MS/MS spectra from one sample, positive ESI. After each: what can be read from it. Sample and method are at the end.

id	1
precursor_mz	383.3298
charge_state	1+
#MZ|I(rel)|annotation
67.055|999|C5H7+
69.070|431|C5H9+
71.086|319|C5H11+
81.069|654|C6H9+
83.085|420|C6H11+
93.069|235|C7H9+
95.086|675|C7H11+
97.064|284|C6H9O+
105.068|777|C8H9+
107.085|469|C8H11+
131.085|283|C10H11+
133.100|433|C10H13+
144.093|324|C11H12+•
145.101|670|C11H13+
147.116|297|C11H15+
157.100|841|C12H13+
159.115|230|
175.147|367|C13H19+
Interpretation: Composition C27H43O+; not identified further. RT 5.7 min.
Possible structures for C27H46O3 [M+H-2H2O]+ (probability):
  cholest-5-ene-3beta,7alpha,26-triol, CC(CO)CCCC(C)C1CCC2C3C(O)C=C4CC(O)CCC4(C)C3CCC12C 0.14
  none of these 0.86

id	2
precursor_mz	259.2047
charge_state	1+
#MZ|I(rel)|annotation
55.017|124|C3H3O+
57.068|88|
77.038|999|C6H5+ (C12H22O lost)
78.040|147|
79.053|309|
91.054|750|C7H7+ (C11H20O lost)
103.054|332|C8H7+ (C10H20O lost)
117.069|399|C9H9+ (C9H18O lost)
129.069|579|C10H9+ (C8H18O lost)
131.075|47|
143.083|150|
153.070|61|
155.083|96|
191.058|201|
Interpretation: Composition C18H27O+; not identified further. RT 5.7 min.

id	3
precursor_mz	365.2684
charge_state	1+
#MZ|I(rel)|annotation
55.019|609|
55.054|440|C4H7+
57.069|737|C4H9+
77.039|226|C6H5+
79.053|278|C6H7+
81.070|200|C6H9+
93.070|239|C7H9+
109.065|665|C7H9O+
123.080|999|C8H11O+
133.064|292|C9H9O+
152.082|913|C9H12O2+•
164.082|236|C10H12O2+•
165.089|537|C10H13O2+
179.105|301|C11H15O2+ (C11H22O2 lost)
184.097|260|
207.135|198|
222.974|276|
290.127|356|
Interpretation: Composition C22H37O4+; not identified further. RT 5.9 min.
Possible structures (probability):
  misoprostol, CCCCC(C)(O)CC=CC1C(O)CC(=O)C1CCCCCCC(=O)OC as [M+H-H2O]+ 0.26
  CCCCCCC#CC1C(O)CC(=O)C1CCCCCCCC(=O)OC as [M+H]+ 0.04
  none of these 0.70

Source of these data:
Source: Tunicata
Mass spectrometer: 6545 Q-TOF LC/MS
Preparation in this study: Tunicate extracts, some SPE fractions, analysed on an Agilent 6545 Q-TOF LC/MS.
Material: tunicate
Method: Agilent 6545 Q-TOF LC/MS
Title: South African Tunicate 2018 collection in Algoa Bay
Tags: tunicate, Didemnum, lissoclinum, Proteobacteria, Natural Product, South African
